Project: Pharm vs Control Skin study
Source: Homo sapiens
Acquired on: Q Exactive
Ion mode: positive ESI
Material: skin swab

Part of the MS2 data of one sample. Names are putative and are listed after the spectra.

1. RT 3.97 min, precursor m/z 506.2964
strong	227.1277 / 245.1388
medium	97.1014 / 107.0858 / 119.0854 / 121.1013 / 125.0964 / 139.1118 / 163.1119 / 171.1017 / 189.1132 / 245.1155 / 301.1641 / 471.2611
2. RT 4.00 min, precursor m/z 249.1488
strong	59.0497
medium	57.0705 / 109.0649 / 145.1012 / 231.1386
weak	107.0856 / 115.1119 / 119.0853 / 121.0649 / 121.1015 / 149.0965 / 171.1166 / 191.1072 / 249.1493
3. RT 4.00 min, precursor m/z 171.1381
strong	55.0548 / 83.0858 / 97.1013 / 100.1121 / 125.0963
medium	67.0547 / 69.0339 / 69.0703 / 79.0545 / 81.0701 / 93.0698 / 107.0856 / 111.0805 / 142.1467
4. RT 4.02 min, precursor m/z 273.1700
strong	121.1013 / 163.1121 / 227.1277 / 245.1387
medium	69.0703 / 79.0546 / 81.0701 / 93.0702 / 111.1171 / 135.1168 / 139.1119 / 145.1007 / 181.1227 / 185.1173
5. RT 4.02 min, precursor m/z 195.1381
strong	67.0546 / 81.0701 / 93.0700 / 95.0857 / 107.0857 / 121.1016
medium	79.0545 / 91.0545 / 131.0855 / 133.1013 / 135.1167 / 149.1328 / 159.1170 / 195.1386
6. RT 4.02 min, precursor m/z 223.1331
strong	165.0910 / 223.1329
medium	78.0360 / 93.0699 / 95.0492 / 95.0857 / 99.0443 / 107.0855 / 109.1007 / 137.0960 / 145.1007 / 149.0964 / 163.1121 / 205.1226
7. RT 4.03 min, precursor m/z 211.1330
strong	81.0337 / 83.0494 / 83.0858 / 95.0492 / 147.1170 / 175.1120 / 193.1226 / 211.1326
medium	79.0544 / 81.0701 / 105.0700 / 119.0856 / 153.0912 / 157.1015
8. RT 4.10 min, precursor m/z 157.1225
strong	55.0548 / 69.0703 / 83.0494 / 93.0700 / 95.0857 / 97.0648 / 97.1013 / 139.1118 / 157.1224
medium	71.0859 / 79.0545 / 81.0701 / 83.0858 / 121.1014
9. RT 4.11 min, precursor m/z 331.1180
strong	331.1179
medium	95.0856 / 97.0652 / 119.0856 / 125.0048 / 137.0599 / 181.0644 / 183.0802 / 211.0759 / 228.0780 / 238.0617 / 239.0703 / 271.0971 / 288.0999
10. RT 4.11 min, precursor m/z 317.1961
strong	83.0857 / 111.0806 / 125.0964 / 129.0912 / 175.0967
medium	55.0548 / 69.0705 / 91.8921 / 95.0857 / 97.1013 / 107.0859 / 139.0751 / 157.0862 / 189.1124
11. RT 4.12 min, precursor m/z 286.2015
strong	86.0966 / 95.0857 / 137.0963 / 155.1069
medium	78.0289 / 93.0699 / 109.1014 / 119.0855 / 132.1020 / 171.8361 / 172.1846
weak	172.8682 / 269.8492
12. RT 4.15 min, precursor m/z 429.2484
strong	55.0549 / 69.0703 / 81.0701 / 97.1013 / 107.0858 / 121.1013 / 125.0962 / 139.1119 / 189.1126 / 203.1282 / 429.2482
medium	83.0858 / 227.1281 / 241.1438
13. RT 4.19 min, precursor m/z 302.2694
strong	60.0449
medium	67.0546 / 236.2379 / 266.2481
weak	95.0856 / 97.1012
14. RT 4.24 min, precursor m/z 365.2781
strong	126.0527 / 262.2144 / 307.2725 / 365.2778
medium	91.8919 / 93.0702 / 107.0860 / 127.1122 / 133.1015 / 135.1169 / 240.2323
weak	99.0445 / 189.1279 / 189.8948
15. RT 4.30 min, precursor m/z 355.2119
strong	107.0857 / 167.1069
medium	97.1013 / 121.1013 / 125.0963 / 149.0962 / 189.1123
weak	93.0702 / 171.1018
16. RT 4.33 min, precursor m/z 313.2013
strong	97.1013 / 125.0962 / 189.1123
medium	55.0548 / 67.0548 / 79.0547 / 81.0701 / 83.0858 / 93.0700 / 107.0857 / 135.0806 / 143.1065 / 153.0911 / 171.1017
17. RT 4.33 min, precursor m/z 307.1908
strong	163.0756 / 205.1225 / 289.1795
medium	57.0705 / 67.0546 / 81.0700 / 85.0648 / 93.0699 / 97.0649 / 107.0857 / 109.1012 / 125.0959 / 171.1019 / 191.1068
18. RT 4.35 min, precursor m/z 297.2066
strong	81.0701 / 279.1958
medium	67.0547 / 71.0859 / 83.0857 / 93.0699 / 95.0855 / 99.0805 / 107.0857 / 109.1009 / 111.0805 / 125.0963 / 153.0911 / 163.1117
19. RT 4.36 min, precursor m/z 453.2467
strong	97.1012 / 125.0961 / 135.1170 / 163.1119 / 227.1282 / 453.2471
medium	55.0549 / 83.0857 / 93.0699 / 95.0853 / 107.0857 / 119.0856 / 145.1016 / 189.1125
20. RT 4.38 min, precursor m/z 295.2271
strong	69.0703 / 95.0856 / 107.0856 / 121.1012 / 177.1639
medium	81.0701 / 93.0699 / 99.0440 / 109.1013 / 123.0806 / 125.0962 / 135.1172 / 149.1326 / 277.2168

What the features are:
1 (506.2964): Composition C24H44NO10+; not identified further.
2 (249.1488): Fragment formulas: 109.0649 C7H9O+, 59.0497 C3H7O+. Composition C15H21O3+; not identified further. Estimated probability 1.00.
3 (171.1381): Peaks explained: 97.1013 C7H13+, 55.0548 C4H7+. Composition C10H19O2+; not identified further. May be an in-source fragment. Estimated probability 1.00.
4 (273.1700): Likely formula C14H24O5 ([M+H]+, ion C14H25O5+).
5 (195.1381): Composition C12H19O2+; not identified further. Estimated probability 1.00.
6 (223.1331): Composition C13H19O3+; not identified further.
7 (211.1330): Composition C12H19O3+; not identified further.
8 (157.1225): Likely formula C9H16O2 ([M+H]+, ion C9H17O2+). Class: Lactones.
Chance of each structure for C9H16O2 [M+H]+: 7% Hept-trans-2-en-1-yl acetate, CCCCC=CCOC(C)=O; 6% hex-2-en-1-yl propanoate, CCCC=CCOC(=O)CC; 4% Delta-nonalactone, CCCCC1CCCC(=O)O1; 3% Allyl hexanoate, C=CCOC(=O)CCCCC; 80% other
9 (331.1180): Tentative composition C18H19O6+.
Chance of each structure for C18H18O6 [M+H]+: 11% Colutequinone a, COC1=C(OC)C(=O)C(C2COc3cc(OC)ccc3C2)=CC1=O; 9% dimethyl 2,3-diphenoxybutanedioate, COC(=O)C(Oc1ccccc1)C(Oc1ccccc1)C(=O)OC; 7% COc1c2c(c(C=O)c3c(COC(C)=O)coc13)C(C)C(O)C=C2; 73% other
10 (317.1961): Likely formula C16H28O6 ([M+H]+, ion C16H29O6+).
Chance of each structure for C16H28O6 [M+H]+: 14% O=C(O)CCCCCCCOC(=O)CCCCCCC(=O)O (in silico); 4% CCC(CCCC(=O)O)COC(=O)CCCCCCC(=O)O (in silico); 82% other
11 (286.2015): Composition C15H28NO4+; not identified further.
12 (429.2484): Assigned ions: 139.1119 C9H15O+, 125.0962 C8H13O+, 97.1013 C7H13+. Composition C22H37O8+; not identified further. Estimated probability 0.98.
13 (302.2694): Likely formula C17H35NO3 ([M+H]+, ion C17H36NO3+). Estimated probability 0.96.
Chance of each structure for C17H35NO3 [M+H]+: 8% 2-dodecyl-5-(hydroxymethyl)pyrrolidine-3,4-diol, CCCCCCCCCCCCC1NC(CO)C(O)C1O; 7% CCC(O)CCCCCCCCC1CCC(O)C(CO)N1 (in silico); 4% 2-(hydroxymethyl)-6-undecylpiperidine-3,4-diol, CCCCCCCCCCCC1CC(O)C(O)C(CO)N1; 81% other
14 (365.2781): Main product ions: 307.2725 C17H36N2NaO+, 126.0527 C4H9NNaO2+. [M+Na]+ of C19H38N2O3: Lauramidopropyl betaine, CCCCCCCCCCCC(=O)NCCC[N+](C)(C)CC(=O)[O-], or an isomer much like it. Estimated probability 0.91.
Chance of each structure for C19H38N2O3 [M+Na]+: 91% Lauramidopropyl betaine, CCCCCCCCCCCC(=O)NCCC[N+](C)(C)CC(=O)[O-]; 9% other
15 (355.2119): Main product ions: 167.1069 C10H15O2+, 107.0857 C8H11+. Likely formula C19H30O6 ([M+H]+, ion C19H31O6+). Estimated probability 0.90.
16 (313.2013): Tentative composition C17H29O5+.
17 (307.1908): Composition C18H27O4+; not identified further.
18 (297.2066): Composition C17H29O4+; not identified further.
19 (453.2467): Composition C22H38NaO8+; not identified further. This ion alone may not settle the call.
20 (295.2271): Fragment formulas: 177.1639 C13H21+, 121.1012 C9H13+, 95.0856 C7H11+. Likely formula C18H30O3 ([M+H]+, ion C18H31O3+). Estimated probability 0.91.
